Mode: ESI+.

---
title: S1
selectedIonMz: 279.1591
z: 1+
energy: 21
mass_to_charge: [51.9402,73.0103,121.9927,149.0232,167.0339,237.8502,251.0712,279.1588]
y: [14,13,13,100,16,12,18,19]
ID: Ion C16H23O4+, likely [M+H]+ of C16H22O4; structure open. Class: Benzene and substituted derivatives. Confidence 0.96. RT 23.2 min.
Peak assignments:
- 149.0232 = C8H5O3+
- 167.0339 = C8H7O4+
- 279.1588 = C16H23O4+ precursor
Ranked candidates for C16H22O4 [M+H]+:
- 0.20 Diisobutyl phthalate, CC(C)COC(=O)c1ccccc1C(=O)OCC(C)C
- 0.05 Octyl hydrogen phthalate, CCCCCCCCOC(=O)c1ccccc1C(=O)O
- 0.04 Dibutyl phthalate, CCCCOC(=O)c1ccccc1C(=O)OCCCC
- 0.71 not listed

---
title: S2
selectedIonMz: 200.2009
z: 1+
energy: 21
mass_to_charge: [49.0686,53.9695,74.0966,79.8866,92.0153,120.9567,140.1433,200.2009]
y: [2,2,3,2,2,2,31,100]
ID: Ion formula C12H26NO+; adduct and structure open. Confidence 0.96. RT 24.0 min.
Peak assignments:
- 74.0966 = C4H12N+
- 140.1433 = C9H18N+ (C3H8O lost)
- 200.2009 = C12H26NO+ precursor

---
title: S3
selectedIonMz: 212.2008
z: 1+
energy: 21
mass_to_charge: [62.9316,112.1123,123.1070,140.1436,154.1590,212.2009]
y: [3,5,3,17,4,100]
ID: Ion formula C13H26NO+; adduct and structure open. Confidence 0.99. RT 23.1 min.
Peak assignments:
- 112.1123 = C7H14N+
- 140.1436 = C9H18N+ (C4H8O lost)
- 154.1590 = C10H20N+ (C3H6O lost)
- 212.2009 = C13H26NO+ precursor

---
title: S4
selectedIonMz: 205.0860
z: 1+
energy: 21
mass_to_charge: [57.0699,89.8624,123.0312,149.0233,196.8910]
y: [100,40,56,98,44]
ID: Ion formula C12H13O3+; adduct and structure open. Confidence 0.92. RT 23.1 min.
Peak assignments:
- 57.0699 = C4H9+
- 149.0233 = C8H5O3+ (C4H8 lost)
Ranked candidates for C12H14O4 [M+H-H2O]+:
- 0.30 Monobutyl phthalate, CCCCOC(=O)c1ccccc1C(=O)O
- 0.08 Diethyl phthalate, CCOC(=O)c1ccccc1C(=O)OCC
- 0.62 not listed

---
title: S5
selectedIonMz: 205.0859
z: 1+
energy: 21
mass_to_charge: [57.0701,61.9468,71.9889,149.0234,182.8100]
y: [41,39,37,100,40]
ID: Ion formula C12H13O3+; adduct and structure open. Confidence 0.94. RT 23.4 min.
Peak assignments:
- 57.0701 = C4H9+
- 149.0234 = C8H5O3+ (C4H8 lost)
Ranked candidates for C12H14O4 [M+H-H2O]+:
- 0.30 Diethyl phthalate, CCOC(=O)c1ccccc1C(=O)OCC
- 0.09 Monobutyl phthalate, CCCCOC(=O)c1ccccc1C(=O)O
- 0.61 not listed

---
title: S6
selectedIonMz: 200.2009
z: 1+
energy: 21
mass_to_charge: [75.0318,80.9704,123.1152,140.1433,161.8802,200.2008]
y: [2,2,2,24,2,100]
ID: Ion formula C12H26NO+; adduct and structure open. Confidence 0.98. RT 23.6 min.
Peak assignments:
- 140.1433 = C9H18N+ (C3H8O lost)
- 200.2008 = C12H26NO+ precursor

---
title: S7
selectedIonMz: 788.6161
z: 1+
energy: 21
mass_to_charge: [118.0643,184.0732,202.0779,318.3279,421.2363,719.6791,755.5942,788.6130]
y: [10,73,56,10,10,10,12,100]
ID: Level 3: PC 36:1 | C44H86NO8P | [M+H]+. Only the total of carbons and double bonds is known. RT 22.9 min.
Peak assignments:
- 118.0643 = C8H8N+
- 184.0732 = C5H15NO4P+
- 788.6130 = C44H87NO8P+ precursor

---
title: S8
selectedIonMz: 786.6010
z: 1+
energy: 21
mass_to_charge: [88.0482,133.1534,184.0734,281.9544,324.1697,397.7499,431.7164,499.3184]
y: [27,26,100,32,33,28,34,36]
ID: phosphatidylcholine; PC 36:2; C44H84NO8P; [M+H]+. RT 23.6 min.
Peak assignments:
- 184.0734 = C5H15NO4P+
- 499.3184 = C27H48O6P+

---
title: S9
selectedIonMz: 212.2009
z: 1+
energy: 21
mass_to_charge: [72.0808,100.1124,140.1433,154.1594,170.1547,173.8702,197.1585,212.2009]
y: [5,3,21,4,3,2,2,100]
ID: Ion formula C13H26NO+; adduct and structure open. Confidence 0.99. RT 22.8 min.
Peak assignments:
- 72.0808 = C4H10N+
- 100.1124 = C6H14N+
- 140.1433 = C9H18N+ (C4H8O lost)
- 154.1594 = C10H20N+ (C3H6O lost)
- 170.1547 = C10H20NO+ (C3H6 lost)
- 212.2009 = C13H26NO+ precursor

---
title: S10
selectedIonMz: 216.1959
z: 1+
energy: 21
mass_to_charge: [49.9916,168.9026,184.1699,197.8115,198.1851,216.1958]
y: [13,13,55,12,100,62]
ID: Ion formula C12H26NO2+; adduct and structure open. Confidence 0.99. RT 22.9 min.
Peak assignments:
- 184.1699 = C11H22NO+ (CH4O lost)
- 198.1851 = C12H24NO+ (H2O lost)
- 216.1958 = C12H26NO2+ precursor

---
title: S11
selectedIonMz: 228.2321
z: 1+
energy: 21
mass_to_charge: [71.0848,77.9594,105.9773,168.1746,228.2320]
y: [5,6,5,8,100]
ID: Ion formula C14H30NO+; adduct and structure open. Confidence 0.92. RT 22.8 min.
Peak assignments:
- 71.0848 = C5H11+
- 168.1746 = C11H22N+ (C3H8O lost)
- 228.2320 = C14H30NO+ precursor
Ranked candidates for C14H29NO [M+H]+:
- 0.25 Tetradecanamide, CCCCCCCCCCCCCC(N)=O
- 0.75 not listed

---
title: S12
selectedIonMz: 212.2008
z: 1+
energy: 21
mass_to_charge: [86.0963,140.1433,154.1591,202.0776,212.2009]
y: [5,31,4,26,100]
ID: Ion formula C13H26NO+; adduct and structure open. Confidence 0.98. RT 24.0 min.
Peak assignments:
- 86.0963 = C5H12N+
- 140.1433 = C9H18N+ (C4H8O lost)
- 154.1591 = C10H20N+ (C3H6O lost)
- 212.2009 = C13H26NO+ precursor

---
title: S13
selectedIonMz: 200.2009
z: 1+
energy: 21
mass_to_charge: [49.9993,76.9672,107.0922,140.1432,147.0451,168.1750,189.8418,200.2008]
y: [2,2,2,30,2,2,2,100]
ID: Ion C12H26NO+, likely [M+H]+ of C12H25NO; structure open. Confidence 0.91. RT 23.7 min.
Peak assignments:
- 140.1432 = C9H18N+ (C3H8O lost)
- 168.1750 = C11H22N+ (CH4O lost)
- 200.2008 = C12H26NO+ precursor

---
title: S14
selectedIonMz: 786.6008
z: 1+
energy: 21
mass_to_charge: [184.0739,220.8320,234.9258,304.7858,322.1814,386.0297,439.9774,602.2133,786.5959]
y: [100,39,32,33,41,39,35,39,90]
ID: phosphatidylcholine; PC 36:2; C44H84NO8P; [M+H]+. RT 23.2 min.
Peak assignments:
- 184.0739 = C5H15NO4P+
- 786.5959 = C44H85NO8P+ precursor

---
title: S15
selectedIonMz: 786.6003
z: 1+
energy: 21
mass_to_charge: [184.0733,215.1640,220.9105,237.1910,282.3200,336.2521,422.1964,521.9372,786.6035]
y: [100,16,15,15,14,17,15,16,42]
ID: Level 3: PC 36:2 | C44H84NO8P | [M+H]+. Only the total of carbons and double bonds is known. RT 23.1 min.
Peak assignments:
- 184.0733 = C5H15NO4P+
- 215.1640 = C12H23O3+
- 786.6035 = C44H85NO8P+ precursor

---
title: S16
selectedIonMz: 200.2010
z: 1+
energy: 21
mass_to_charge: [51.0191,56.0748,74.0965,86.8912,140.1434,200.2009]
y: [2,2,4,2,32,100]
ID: Ion formula C12H26NO+; adduct and structure open. Confidence 0.99. RT 23.1 min.
Peak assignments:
- 74.0965 = C4H12N+
- 140.1434 = C9H18N+ (C3H8O lost)
- 200.2009 = C12H26NO+ precursor

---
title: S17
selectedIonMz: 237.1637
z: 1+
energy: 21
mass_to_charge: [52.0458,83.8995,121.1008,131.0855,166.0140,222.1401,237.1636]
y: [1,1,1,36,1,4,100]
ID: Best ion formula, uncertain: C18H21+. Confidence 0.86. RT 23.7 min.
Peak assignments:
- 131.0855 = C10H11+
- 222.1401 = C17H18+•
- 237.1636 = C18H21+ precursor

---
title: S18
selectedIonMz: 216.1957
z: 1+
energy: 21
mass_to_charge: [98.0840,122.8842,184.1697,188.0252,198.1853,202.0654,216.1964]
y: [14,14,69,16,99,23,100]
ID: Ion formula C12H26NO2+; adduct and structure open. Confidence 0.96. RT 23.0 min.
Peak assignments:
- 184.1697 = C11H22NO+ (CH4O lost)
- 198.1853 = C12H24NO+ (H2O lost)
- 216.1964 = C12H26NO2+ precursor

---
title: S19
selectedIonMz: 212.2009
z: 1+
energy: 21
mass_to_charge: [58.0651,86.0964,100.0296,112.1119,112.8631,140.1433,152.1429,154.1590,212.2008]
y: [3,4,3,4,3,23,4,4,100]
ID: Ion formula C13H26NO+; adduct and structure open. Confidence 0.99. RT 23.0 min.
Peak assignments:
- 58.0651 = C3H8N+
- 86.0964 = C5H12N+
- 112.1119 = C7H14N+
- 140.1433 = C9H18N+ (C4H8O lost)
- 152.1429 = C10H18N+ (C3H8O lost)
- 154.1590 = C10H20N+ (C3H6O lost)
- 212.2008 = C13H26NO+ precursor

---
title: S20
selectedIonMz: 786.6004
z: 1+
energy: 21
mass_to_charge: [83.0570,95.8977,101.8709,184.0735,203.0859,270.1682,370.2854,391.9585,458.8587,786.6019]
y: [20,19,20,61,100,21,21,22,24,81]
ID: PC 36:2, C44H84NO8P, [M+H]+; phosphatidylcholine by its class-specific fragments. RT 23.5 min.
Peak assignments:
- 184.0735 = C5H15NO4P+
- 203.0859 = C16H11+
- 786.6019 = C44H85NO8P+ precursor

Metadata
Species: Homo sapiens; human cytomegalovirus
Acquired on: Thermo Orbitrap Exploris 240
Preparation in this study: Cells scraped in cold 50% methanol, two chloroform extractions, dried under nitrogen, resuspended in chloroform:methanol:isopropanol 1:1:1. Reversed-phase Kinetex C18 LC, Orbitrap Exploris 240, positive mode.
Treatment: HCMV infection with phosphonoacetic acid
Strain: primary human foreskin fibroblasts (HFF)
Dose: 100 ug/mL
Time: 72 hours post infection
Material: cultured primary fibroblast cells
Method: positive mode, reversed phase C18
Study: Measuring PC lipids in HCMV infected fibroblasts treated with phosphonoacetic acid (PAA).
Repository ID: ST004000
